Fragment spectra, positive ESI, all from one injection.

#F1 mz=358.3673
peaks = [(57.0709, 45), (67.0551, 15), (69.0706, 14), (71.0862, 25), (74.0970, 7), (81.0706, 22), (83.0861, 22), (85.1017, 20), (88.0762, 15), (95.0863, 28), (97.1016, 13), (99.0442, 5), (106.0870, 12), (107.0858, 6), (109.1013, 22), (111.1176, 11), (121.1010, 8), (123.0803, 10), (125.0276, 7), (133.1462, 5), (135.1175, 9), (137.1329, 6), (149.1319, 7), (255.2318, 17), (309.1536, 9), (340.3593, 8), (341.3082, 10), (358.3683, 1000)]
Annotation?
The ion is C22H48NO2+. Retention time: 994 s. CE 30.
Peaks: 358.3683 C22H48NO2+ (precursor); 340.3593 C22H46NO+ (loss of H2O); 137.1329 C10H17+; 135.1175 C10H15+; 121.1010 C9H13+; 111.1176 C8H15+; 109.1013 C8H13+; 107.0858 C8H11+; 97.1016 C7H13+; 95.0863 C7H11+; 85.1017 C6H13+; 83.0861 C6H11+; 81.0706 C6H9+; 71.0862 C5H11+; 69.0706 C5H9+; 67.0551 C5H7+; 57.0709 C4H9+

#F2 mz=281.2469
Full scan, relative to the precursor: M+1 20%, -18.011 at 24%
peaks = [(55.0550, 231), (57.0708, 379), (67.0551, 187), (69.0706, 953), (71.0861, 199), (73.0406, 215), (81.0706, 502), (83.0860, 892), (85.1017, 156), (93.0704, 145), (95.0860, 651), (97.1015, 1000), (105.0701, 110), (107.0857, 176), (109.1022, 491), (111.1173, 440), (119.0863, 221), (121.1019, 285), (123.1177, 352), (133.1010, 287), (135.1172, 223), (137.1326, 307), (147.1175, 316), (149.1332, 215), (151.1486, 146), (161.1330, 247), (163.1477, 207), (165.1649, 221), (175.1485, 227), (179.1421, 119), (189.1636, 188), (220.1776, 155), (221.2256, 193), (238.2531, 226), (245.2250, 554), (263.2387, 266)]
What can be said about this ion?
The ion is C18H33O2+. Class: Fatty Acyls. Retention time: 993 s. CE 30.
Peaks: 263.2387 C18H31O+ (loss of H2O); 165.1649 C12H21+ (loss of C6H12O2); 151.1486 C11H19+ (loss of C7H14O2); 149.1332 C11H17+ (loss of C7H16O2); 147.1175 C11H15+ (loss of C7H18O2); 137.1326 C10H17+ (loss of C8H16O2); 135.1172 C10H15+ (loss of C8H18O2); 133.1010 C10H13+ (loss of C8H20O2); 123.1177 C9H15+ (loss of C9H18O2); 121.1019 C9H13+ (loss of C9H20O2); 119.0863 C9H11+ (loss of C9H22O2); 111.1173 C8H15+ (loss of C10H18O2); 109.1022 C8H13+ (loss of C10H20O2); 107.0857 C8H11+ (loss of C10H22O2); 105.0701 C8H9+ (loss of C10H24O2); 97.1015 C7H13+ (loss of C11H20O2); 95.0860 C7H11+ (loss of C11H22O2); 93.0704 C7H9+ (loss of C11H24O2); 85.1017 C6H13+ (loss of C12H20O2); 83.0860 C6H11+ (loss of C12H22O2); 81.0706 C6H9+; 71.0861 C5H11+; 69.0706 C5H9+; 67.0551 C5H7+; 57.0708 C4H9+; 55.0550 C4H7+

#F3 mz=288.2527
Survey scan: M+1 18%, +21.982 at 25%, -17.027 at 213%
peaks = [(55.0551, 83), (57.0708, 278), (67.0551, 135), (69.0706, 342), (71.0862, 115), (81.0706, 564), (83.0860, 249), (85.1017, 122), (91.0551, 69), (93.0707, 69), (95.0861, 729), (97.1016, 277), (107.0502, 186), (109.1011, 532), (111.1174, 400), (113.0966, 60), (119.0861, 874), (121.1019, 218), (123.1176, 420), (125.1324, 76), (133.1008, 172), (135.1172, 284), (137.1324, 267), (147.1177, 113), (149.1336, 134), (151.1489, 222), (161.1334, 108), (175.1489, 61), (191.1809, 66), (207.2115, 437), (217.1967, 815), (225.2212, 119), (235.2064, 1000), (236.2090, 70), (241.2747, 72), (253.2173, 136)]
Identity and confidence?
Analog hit: Neodihydroprotolichesterinic acid | CC1C(=O)OC(CCCCCCCCCC(C)(C)C)C1C(=O)O | [M+NH4]+ | delta -56.0262 | -C3H4O. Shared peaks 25, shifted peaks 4. Formula C16H30O3, [M+NH4]+. The link is tentative. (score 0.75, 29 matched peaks). Retention time: 989 s. CE 30.
Peaks: 253.2173 C16H29O2+ (loss of H2O + NH3); 235.2064 C16H27O+ (loss of 2 H2O + NH3); 225.2212 C15H29O+ (loss of CH5NO2); 217.1967 C16H25+ (loss of H9NO3); 207.2115 C15H27+ (loss of CH7NO3); 175.1489 C13H19+ (loss of C3H15NO3); 151.1489 C11H19+ (loss of C5H15NO3); 149.1336 C11H17+ (loss of C5H17NO3); 147.1177 C11H15+ (loss of C5H19NO3); 137.1324 C10H17+ (loss of C6H17NO3); 135.1172 C10H15+ (loss of C6H19NO3); 133.1008 C10H13+ (loss of C6H21NO3); 123.1176 C9H15+ (loss of C7H19NO3); 121.1019 C9H13+ (loss of C7H21NO3); 119.0861 C9H11+ (loss of C7H23NO3); 111.1174 C8H15+ (loss of C8H19NO3); 109.1011 C8H13+ (loss of C8H21NO3); 97.1016 C7H13+ (loss of C9H21NO3); 95.0861 C7H11+ (loss of C9H23NO3); 93.0707 C7H9+ (loss of C9H25NO3); 85.1017 C6H13+; 83.0860 C6H11+; 81.0706 C6H9+; 71.0862 C5H11+; 69.0706 C5H9+; 67.0551 C5H7+; 57.0708 C4H9+; 55.0551 C4H7+

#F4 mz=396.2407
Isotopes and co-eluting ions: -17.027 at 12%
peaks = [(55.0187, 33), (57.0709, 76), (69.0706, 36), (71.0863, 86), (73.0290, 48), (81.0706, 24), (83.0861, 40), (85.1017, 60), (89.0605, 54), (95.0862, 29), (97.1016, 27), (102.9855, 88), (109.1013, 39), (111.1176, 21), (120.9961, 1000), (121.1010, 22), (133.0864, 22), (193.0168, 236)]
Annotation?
Likely formula C18H34O6S ([M+NH4]+, ion C18H38NO6S+). Class: Carboxylic acids and derivatives. Retention time: 1004 s. CE 30.
Possible structures for C18H34O6S [M+NH4]+ (probability): CCCCCCCCCCCCOC(=O)CCS(=O)(=O)CCC(=O)O (in silico), p=0.17; none of these, p=0.83
Peaks: 193.0168 C6H9O5S+; 120.9961 C3H5O3S+; 102.9855 C3H3O2S+; 89.0605 C4H9O2+; 85.1017 C6H13+; 83.0861 C6H11+; 73.0290 C3H5O2+; 71.0863 C5H11+; 57.0709 C4H9+

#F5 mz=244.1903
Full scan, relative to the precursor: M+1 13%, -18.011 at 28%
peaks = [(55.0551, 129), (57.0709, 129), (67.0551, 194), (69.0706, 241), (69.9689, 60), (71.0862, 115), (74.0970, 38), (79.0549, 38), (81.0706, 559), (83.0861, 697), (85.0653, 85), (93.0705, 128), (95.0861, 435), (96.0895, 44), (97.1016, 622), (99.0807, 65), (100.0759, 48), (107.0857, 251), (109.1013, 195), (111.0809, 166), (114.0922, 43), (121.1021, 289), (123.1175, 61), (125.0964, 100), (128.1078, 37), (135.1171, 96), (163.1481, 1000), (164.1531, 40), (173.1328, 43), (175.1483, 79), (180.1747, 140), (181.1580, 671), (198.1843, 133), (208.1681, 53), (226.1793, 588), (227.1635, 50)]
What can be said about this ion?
Likely formula C13H25NO3 ([M+H]+, ion C13H26NO3+). Class: Fatty Acyls. Retention time: 996 s. CE 30.
Possible structures for C13H25NO3 [M+H]+ (probability): 13-amino-13-oxotridecanoic acid, NC(=O)CCCCCCCCCCCC(=O)O (in silico), p=0.13; none of these, p=0.87
Peaks: 180.1747 C12H22N+ (loss of CH2O2 + H2O); 173.1328 C13H17+ (loss of H9NO3); 163.1481 C12H19+ (loss of CH7NO3); 135.1171 C10H15+ (loss of C3H11NO3); 125.0964 C8H13O+ (loss of C5H13NO2); 123.1175 C9H15+ (loss of C4H11NO3); 121.1021 C9H13+ (loss of C4H13NO3); 114.0922 C6H12NO+ (loss of C7H14O2); 111.0809 C7H11O+ (loss of C6H15NO2); 109.1013 C8H13+ (loss of C5H13NO3); 107.0857 C8H11+ (loss of C5H15NO3); 100.0759 C5H10NO+ (loss of C8H16O2); 99.0807 C6H11O+ (loss of C7H15NO2); 97.1016 C7H13+ (loss of C6H13NO3); 95.0861 C7H11+ (loss of C6H15NO3); 93.0705 C7H9+ (loss of C6H17NO3); 85.0653 C5H9O+ (loss of C8H17NO2); 83.0861 C6H11+ (loss of C7H15NO3); 81.0706 C6H9+ (loss of C7H17NO3); 71.0862 C5H11+ (loss of C8H15NO3); 69.0706 C5H9+ (loss of C8H17NO3); 67.0551 C5H7+ (loss of C8H19NO3); 57.0709 C4H9+ (loss of C9H17NO3); 55.0551 C4H7+ (loss of C9H19NO3)

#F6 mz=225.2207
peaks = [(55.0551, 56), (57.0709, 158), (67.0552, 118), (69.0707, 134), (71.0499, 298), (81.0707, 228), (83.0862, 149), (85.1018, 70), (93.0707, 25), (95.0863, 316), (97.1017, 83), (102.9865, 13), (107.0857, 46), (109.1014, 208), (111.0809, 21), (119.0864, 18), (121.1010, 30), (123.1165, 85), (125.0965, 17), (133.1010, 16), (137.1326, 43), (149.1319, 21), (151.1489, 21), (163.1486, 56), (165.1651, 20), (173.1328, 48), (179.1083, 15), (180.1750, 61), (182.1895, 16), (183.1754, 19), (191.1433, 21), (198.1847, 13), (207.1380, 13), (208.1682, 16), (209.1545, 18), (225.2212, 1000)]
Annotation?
The ion is C15H29O+. Retention time: 1005 s. CE 30.
Possible structures (probability): pentadec-2-en-4-one, CC=CC(=O)CCCCCCCCCCC as [M+H]+, p=0.08; 2-hydroxypentadecan-4-one, CCCCCCCCCCCC(=O)CC(C)O as [M+H-H2O]+, p=0.04; 1-hydroxypentadecan-4-one, CCCCCCCCCCCC(=O)CCCO as [M+H-H2O]+, p=0.03; pentadec-3-en-2-one, CCCCCCCCCCCC=CC(C)=O as [M+H]+, p=0.03; none of these, p=0.82
Peaks: 225.2212 C15H29O+ (precursor); 183.1754 C12H23O+ (loss of C3H6); 165.1651 C12H21+ (loss of C3H8O); 163.1486 C12H19+ (loss of C3H10O); 151.1489 C11H19+ (loss of C4H10O); 137.1326 C10H17+ (loss of C5H12O); 125.0965 C8H13O+ (loss of C7H16); 123.1165 C9H15+ (loss of C6H14O); 121.1010 C9H13+ (loss of C6H16O); 111.0809 C7H11O+ (loss of C8H18); 109.1014 C8H13+ (loss of C7H16O); 107.0857 C8H11+ (loss of C7H18O); 97.1017 C7H13+ (loss of C8H16O); 95.0863 C7H11+ (loss of C8H18O); 93.0707 C7H9+ (loss of C8H20O); 85.1018 C6H13+ (loss of C9H16O); 83.0862 C6H11+ (loss of C9H18O); 81.0707 C6H9+ (loss of C9H20O); 71.0499 C4H7O+ (loss of C11H22); 69.0707 C5H9+ (loss of C10H20O); 67.0552 C5H7+ (loss of C10H22O); 57.0709 C4H9+ (loss of C11H20O); 55.0551 C4H7+ (loss of C11H22O)

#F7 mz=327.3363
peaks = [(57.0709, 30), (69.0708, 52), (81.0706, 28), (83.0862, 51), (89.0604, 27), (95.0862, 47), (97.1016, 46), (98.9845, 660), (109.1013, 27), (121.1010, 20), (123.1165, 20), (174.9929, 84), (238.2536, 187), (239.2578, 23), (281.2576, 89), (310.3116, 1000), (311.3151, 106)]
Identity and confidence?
The ion is C20H43N2O+. May be an in-source fragment. Retention time: 1002 s. CE 30.
Peaks: 310.3116 C20H40NO+ (loss of NH3); 238.2536 C16H32N+ (loss of C4H11NO); 97.1016 C7H13+; 95.0862 C7H11+; 83.0862 C6H11+; 69.0708 C5H9+

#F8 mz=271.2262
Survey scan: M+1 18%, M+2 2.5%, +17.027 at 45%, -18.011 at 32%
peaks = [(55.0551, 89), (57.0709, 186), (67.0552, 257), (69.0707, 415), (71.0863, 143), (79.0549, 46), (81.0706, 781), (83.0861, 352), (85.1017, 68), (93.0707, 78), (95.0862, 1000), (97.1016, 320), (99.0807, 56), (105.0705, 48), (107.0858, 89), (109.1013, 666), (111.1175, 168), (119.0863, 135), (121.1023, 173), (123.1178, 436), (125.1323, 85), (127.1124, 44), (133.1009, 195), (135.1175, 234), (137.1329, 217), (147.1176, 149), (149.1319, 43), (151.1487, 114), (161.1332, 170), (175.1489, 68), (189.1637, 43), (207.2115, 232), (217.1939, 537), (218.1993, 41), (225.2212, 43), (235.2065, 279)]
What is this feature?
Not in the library, but it fragments like 8-hydroxy-8-(3-octyloxiran-2-yl)octanoic acid (CCCCCCCCC1OC1C(O)CCCCCCC(=O)O) offset by -44.0262 = -C2H4O. (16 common, 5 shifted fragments) Formula C16H30O3, [M+H]+. Treat the relationship as a lead only. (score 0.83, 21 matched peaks). Retention time: 992 s. CE 30.
Peaks: 235.2065 C16H27O+ (loss of 2 H2O); 137.1329 C10H17+ (loss of C6H14O3); 135.1175 C10H15+ (loss of C6H16O3); 133.1009 C10H13+ (loss of C6H18O3); 123.1178 C9H15+ (loss of C7H16O3); 121.1023 C9H13+ (loss of C7H18O3); 111.1175 C8H15+ (loss of C8H16O3); 109.1013 C8H13+ (loss of C8H18O3); 107.0858 C8H11+ (loss of C8H20O3); 105.0705 C8H9+ (loss of C8H22O3); 97.1016 C7H13+ (loss of C9H18O3); 95.0862 C7H11+ (loss of C9H20O3); 93.0707 C7H9+ (loss of C9H22O3); 83.0861 C6H11+ (loss of C10H20O3); 81.0706 C6H9+ (loss of C10H22O3); 71.0863 C5H11+; 69.0707 C5H9+; 67.0552 C5H7+; 57.0709 C4H9+; 55.0551 C4H7+

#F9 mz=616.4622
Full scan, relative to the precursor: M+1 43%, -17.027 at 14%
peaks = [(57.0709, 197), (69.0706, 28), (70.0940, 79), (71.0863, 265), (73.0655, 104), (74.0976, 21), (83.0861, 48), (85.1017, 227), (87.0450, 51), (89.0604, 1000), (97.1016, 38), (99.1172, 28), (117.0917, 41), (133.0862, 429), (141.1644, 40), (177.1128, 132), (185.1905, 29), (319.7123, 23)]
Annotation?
Likely formula C30H62O11 ([M+NH4]+, ion C30H66NO11+). Class: Organooxygen compounds. Retention time: 999 s. CE 30.
Possible structures for C30H62O11 [M+NH4]+ (probability): CCCCCCCCCCOCCOCCOCCOCCOCCOCCOCCOCCOCCOCCO, p=0.46; none of these, p=0.54
Peaks: 177.1128 C8H17O4+; 133.0862 C6H13O3+; 117.0917 C6H13O2+; 89.0604 C4H9O2+; 87.0450 C4H7O2+; 85.1017 C6H13+; 83.0861 C6H11+; 73.0655 C4H9O+; 71.0863 C5H11+; 57.0709 C4H9+

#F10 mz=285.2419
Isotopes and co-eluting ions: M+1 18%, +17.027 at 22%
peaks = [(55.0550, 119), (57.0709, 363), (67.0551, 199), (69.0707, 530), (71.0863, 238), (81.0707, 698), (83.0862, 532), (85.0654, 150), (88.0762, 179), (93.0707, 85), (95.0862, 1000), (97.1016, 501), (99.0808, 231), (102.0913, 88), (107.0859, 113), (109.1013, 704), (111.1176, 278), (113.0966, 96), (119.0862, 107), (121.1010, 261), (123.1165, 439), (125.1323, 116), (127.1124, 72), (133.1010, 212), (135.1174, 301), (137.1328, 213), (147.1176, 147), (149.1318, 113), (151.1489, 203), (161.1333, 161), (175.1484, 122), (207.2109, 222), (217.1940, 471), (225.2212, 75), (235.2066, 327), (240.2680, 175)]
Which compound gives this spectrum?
The ion is C17H33O3+. Retention time: 989 s. CE 30.
Peaks: 235.2066 C16H27O+ (loss of CH6O2); 207.2109 C15H27+ (loss of C2H6O3); 151.1489 C11H19+ (loss of C6H14O3); 147.1176 C11H15+ (loss of C6H18O3); 137.1328 C10H17+ (loss of C7H16O3); 135.1174 C10H15+ (loss of C7H18O3); 133.1010 C10H13+ (loss of C7H20O3); 127.1124 C8H15O+ (loss of C9H18O2); 125.1323 C9H17+ (loss of C8H16O3); 123.1165 C9H15+ (loss of C8H18O3); 121.1010 C9H13+ (loss of C8H20O3); 119.0862 C9H11+ (loss of C8H22O3); 113.0966 C7H13O+ (loss of C10H20O2); 111.1176 C8H15+ (loss of C9H18O3); 109.1013 C8H13+ (loss of C9H20O3); 107.0859 C8H11+ (loss of C9H22O3); 99.0808 C6H11O+ (loss of C11H22O2); 97.1016 C7H13+ (loss of C10H20O3); 95.0862 C7H11+ (loss of C10H22O3); 93.0707 C7H9+ (loss of C10H24O3); 85.0654 C5H9O+; 83.0862 C6H11+; 81.0707 C6H9+; 71.0863 C5H11+; 69.0707 C5H9+; 67.0551 C5H7+; 57.0709 C4H9+; 55.0550 C4H7+

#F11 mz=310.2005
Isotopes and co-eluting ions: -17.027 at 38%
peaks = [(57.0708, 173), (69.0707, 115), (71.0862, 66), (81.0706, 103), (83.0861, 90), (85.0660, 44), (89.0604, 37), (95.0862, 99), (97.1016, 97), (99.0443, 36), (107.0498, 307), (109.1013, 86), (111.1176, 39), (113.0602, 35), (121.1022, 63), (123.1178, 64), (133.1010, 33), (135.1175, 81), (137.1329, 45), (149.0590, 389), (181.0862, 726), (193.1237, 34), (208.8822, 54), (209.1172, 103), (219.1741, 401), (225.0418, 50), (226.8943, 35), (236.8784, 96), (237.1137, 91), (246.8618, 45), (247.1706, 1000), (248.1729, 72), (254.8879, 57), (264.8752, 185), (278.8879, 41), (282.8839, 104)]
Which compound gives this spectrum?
Likely formula C17H24O4 ([M+NH4]+, ion C17H28NO4+). Retention time: 985 s. CE 30.
Peaks: 247.1706 C16H23O2+ (loss of CH5NO2); 237.1137 C13H17O4+ (loss of C4H11N); 209.1172 C12H17O3+ (loss of C5H11NO); 181.0862 C10H13O3+ (loss of C7H15NO); 137.1329 C10H17+ (loss of C7H11NO4); 135.1175 C10H15+ (loss of C7H13NO4); 123.1178 C9H15+ (loss of C8H13NO4); 121.1022 C9H13+ (loss of C8H15NO4); 109.1013 C8H13+; 107.0498 C7H7O+; 97.1016 C7H13+; 95.0862 C7H11+; 85.0660 C5H9O+; 83.0861 C6H11+; 81.0706 C6H9+; 71.0862 C5H11+; 69.0707 C5H9+; 57.0708 C4H9+

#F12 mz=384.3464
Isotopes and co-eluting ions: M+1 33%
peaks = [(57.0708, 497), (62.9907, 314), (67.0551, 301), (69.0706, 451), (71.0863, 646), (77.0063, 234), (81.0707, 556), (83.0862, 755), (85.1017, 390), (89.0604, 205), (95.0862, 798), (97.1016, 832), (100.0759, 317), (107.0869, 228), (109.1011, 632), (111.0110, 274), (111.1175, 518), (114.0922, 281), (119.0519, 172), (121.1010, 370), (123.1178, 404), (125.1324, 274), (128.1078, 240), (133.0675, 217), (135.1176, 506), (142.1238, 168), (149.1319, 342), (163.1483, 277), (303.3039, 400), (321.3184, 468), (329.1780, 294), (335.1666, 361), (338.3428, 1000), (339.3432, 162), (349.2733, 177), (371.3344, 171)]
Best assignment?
Likely formula C23H45NO3 ([M+H]+, ion C23H46NO3+). Retention time: 993 s. CE 30.
Possible structures for C23H45NO3 [M+H]+ (probability): 23-amino-23-oxotricosanoic acid, NC(=O)CCCCCCCCCCCCCCCCCCCCCC(=O)O, p=0.13; none of these, p=0.87
Peaks: 338.3428 C22H44NO+ (loss of CH2O2); 163.1483 C12H19+; 142.1238 C8H16NO+; 135.1176 C10H15+; 128.1078 C7H14NO+; 125.1324 C9H17+; 123.1178 C9H15+; 121.1010 C9H13+; 114.0922 C6H12NO+; 111.1175 C8H15+; 109.1011 C8H13+; 107.0869 C8H11+; 100.0759 C5H10NO+; 97.1016 C7H13+; 95.0862 C7H11+; 85.1017 C6H13+; 83.0862 C6H11+; 81.0707 C6H9+; 71.0863 C5H11+; 69.0706 C5H9+; 67.0551 C5H7+; 57.0708 C4H9+

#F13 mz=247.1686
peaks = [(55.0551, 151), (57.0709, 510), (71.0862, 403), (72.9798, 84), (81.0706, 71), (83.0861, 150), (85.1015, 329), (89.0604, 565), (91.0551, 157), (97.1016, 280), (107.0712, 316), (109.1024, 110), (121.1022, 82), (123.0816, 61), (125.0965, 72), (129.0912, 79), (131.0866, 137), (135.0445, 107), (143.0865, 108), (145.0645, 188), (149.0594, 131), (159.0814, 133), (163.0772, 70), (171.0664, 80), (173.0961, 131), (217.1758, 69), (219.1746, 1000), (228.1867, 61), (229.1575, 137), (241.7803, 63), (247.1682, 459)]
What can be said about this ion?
The ion is C16H23O2+. Retention time: 979 s. CE 30.
Peaks: 247.1682 C16H23O2+ (precursor); 219.1746 C15H23O+ (loss of CO); 173.0961 C12H13O+ (loss of C4H10O); 159.0814 C11H11O+ (loss of C5H12O); 149.0594 C9H9O2+ (loss of C7H14); 145.0645 C10H9O+ (loss of C6H14O); 143.0865 C11H11+ (loss of C5H12O2); 135.0445 C8H7O2+ (loss of C8H16); 131.0866 C10H11+ (loss of C6H12O2); 129.0912 C7H13O2+ (loss of C9H10); 125.0965 C8H13O+ (loss of C8H10O); 123.0816 C8H11O+ (loss of C8H12O); 121.1022 C9H13+ (loss of C7H10O2); 109.1024 C8H13+ (loss of C8H10O2); 97.1016 C7H13+ (loss of C9H10O2); 91.0551 C7H7+ (loss of C9H16O2); 85.1015 C6H13+ (loss of C10H10O2); 83.0861 C6H11+ (loss of C10H12O2); 81.0706 C6H9+ (loss of C10H14O2); 71.0862 C5H11+ (loss of C11H12O2); 57.0709 C4H9+ (loss of C12H14O2); 55.0551 C4H7+ (loss of C12H16O2)

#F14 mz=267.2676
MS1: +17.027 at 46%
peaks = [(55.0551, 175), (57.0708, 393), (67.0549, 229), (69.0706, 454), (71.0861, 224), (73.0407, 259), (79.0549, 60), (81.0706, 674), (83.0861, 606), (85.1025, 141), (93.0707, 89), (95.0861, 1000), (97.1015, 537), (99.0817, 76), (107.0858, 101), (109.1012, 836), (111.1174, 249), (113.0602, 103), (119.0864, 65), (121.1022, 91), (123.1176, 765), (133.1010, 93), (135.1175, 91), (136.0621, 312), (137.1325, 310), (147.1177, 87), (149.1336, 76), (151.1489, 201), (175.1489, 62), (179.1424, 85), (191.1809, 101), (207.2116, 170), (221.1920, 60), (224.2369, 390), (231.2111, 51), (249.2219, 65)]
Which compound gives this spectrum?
Likely formula C18H34O ([M+H]+, ion C18H35O+). Retention time: 983 s. CE 30.
Peaks: 207.2116 C15H27+ (loss of C3H8O); 151.1489 C11H19+ (loss of C7H16O); 137.1325 C10H17+ (loss of C8H18O); 135.1175 C10H15+ (loss of C8H20O); 123.1176 C9H15+ (loss of C9H20O); 121.1022 C9H13+ (loss of C9H22O); 111.1174 C8H15+ (loss of C10H20O); 109.1012 C8H13+ (loss of C10H22O); 107.0858 C8H11+ (loss of C10H24O); 99.0817 C6H11O+ (loss of C12H24); 97.1015 C7H13+ (loss of C11H22O); 95.0861 C7H11+ (loss of C11H24O); 93.0707 C7H9+ (loss of C11H26O); 85.1025 C6H13+ (loss of C12H22O); 83.0861 C6H11+ (loss of C12H24O); 81.0706 C6H9+ (loss of C12H26O); 79.0549 C6H7+ (loss of C12H28O); 71.0861 C5H11+ (loss of C13H24O); 69.0706 C5H9+ (loss of C13H26O); 67.0549 C5H7+; 57.0708 C4H9+; 55.0551 C4H7+

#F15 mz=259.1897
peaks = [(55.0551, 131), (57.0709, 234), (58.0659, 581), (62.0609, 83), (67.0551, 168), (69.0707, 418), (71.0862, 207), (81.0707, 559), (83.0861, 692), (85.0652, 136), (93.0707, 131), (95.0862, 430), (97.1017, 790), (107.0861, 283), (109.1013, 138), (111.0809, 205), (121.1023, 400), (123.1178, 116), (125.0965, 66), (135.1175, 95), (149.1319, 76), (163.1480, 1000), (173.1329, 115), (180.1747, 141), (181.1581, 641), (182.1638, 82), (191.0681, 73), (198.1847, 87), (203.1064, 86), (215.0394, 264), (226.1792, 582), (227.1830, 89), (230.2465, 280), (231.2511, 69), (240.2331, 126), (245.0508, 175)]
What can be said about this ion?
Likely formula C14H26O4 ([M+H]+, ion C14H27O4+). Retention time: 998 s. CE 30.
Peaks: 173.1329 C13H17+ (loss of CH10O4); 163.1480 C12H19+ (loss of C2H8O4); 135.1175 C10H15+ (loss of C4H12O4); 125.0965 C8H13O+ (loss of C6H14O3); 123.1178 C9H15+ (loss of C5H12O4); 121.1023 C9H13+ (loss of C5H14O4); 111.0809 C7H11O+ (loss of C7H16O3); 109.1013 C8H13+ (loss of C6H14O4); 107.0861 C8H11+ (loss of C6H16O4); 97.1017 C7H13+ (loss of C7H14O4); 95.0862 C7H11+ (loss of C7H16O4); 93.0707 C7H9+ (loss of C7H18O4); 85.0652 C5H9O+ (loss of C9H18O3); 83.0861 C6H11+ (loss of C8H16O4); 81.0707 C6H9+ (loss of C8H18O4); 71.0862 C5H11+ (loss of C9H16O4); 69.0707 C5H9+ (loss of C9H18O4); 67.0551 C5H7+ (loss of C9H20O4); 57.0709 C4H9+; 55.0551 C4H7+

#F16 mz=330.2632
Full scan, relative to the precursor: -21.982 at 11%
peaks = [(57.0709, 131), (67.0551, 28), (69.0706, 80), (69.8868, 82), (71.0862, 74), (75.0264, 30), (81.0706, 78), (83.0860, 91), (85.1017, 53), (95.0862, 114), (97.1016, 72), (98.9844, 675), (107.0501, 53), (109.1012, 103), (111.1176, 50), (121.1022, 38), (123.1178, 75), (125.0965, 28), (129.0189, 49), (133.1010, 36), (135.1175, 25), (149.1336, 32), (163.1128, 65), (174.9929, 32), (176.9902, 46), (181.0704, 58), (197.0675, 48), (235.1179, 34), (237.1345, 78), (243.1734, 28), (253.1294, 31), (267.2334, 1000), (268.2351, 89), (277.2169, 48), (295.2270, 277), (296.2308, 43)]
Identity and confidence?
Likely formula C18H32O4 ([M+NH4]+, ion C18H36NO4+). Retention time: 989 s. CE 30.
Peaks: 295.2270 C18H31O3+ (loss of H2O + NH3); 277.2169 C18H29O2+ (loss of 2 H2O + NH3); 267.2334 C17H31O2+ (loss of CH5NO2); 163.1128 C11H15O+ (loss of C7H21NO3); 129.0189 C5H5O4+; 123.1178 C9H15+; 111.1176 C8H15+; 109.1012 C8H13+; 107.0501 C7H7O+; 97.1016 C7H13+; 95.0862 C7H11+; 85.1017 C6H13+; 83.0860 C6H11+; 81.0706 C6H9+; 71.0862 C5H11+; 69.0706 C5H9+; 57.0709 C4H9+

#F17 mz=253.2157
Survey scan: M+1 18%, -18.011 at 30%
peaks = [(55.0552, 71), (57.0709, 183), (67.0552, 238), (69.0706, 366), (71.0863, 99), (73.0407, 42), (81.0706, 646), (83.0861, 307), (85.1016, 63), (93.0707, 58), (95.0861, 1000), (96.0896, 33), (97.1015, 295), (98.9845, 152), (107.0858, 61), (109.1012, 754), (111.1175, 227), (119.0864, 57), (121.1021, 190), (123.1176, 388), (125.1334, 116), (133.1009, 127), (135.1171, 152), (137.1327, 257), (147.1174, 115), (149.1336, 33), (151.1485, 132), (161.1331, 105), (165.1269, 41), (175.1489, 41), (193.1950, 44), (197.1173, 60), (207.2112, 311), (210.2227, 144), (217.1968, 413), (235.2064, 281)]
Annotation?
The ion is C16H29O2+. Retention time: 980 s. CE 30.
Peaks: 235.2064 C16H27O+ (loss of H2O); 217.1968 C16H25+ (loss of 2 H2O); 207.2112 C15H27+ (loss of CH2O2); 193.1950 C14H25+ (loss of C2H4O2); 175.1489 C13H19+ (loss of C3H10O2); 151.1485 C11H19+ (loss of C5H10O2); 137.1327 C10H17+ (loss of C6H12O2); 135.1171 C10H15+ (loss of C6H14O2); 133.1009 C10H13+ (loss of C6H16O2); 125.1334 C9H17+ (loss of C7H12O2); 123.1176 C9H15+ (loss of C7H14O2); 121.1021 C9H13+ (loss of C7H16O2); 119.0864 C9H11+ (loss of C7H18O2); 111.1175 C8H15+ (loss of C8H14O2); 109.1012 C8H13+ (loss of C8H16O2); 107.0858 C8H11+ (loss of C8H18O2); 97.1015 C7H13+ (loss of C9H16O2); 95.0861 C7H11+ (loss of C9H18O2); 93.0707 C7H9+ (loss of C9H20O2); 85.1016 C6H13+ (loss of C10H16O2); 83.0861 C6H11+ (loss of C10H18O2); 81.0706 C6H9+ (loss of C10H20O2); 71.0863 C5H11+ (loss of C11H18O2); 69.0706 C5H9+ (loss of C11H20O2); 67.0552 C5H7+ (loss of C11H22O2); 57.0709 C4H9+ (loss of C12H20O2); 55.0552 C4H7+ (loss of C12H22O2)

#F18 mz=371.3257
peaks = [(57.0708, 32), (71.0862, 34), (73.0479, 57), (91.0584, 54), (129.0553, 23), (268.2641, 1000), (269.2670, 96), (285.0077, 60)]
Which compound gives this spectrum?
The ion is C21H43N2O3+. Retention time: 974 s. CE 30.
Peaks: 268.2641 C17H34NO+ (loss of C4H9NO2)

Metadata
Source: Homo sapiens
Mass spectrometer: Agilent 6545 QTOF
Extract: 80% methanol
Material: breast cancer cells
Strain: MDA-MB-231
Genotype: KDM2B knockdown (shKDM2B)
Sample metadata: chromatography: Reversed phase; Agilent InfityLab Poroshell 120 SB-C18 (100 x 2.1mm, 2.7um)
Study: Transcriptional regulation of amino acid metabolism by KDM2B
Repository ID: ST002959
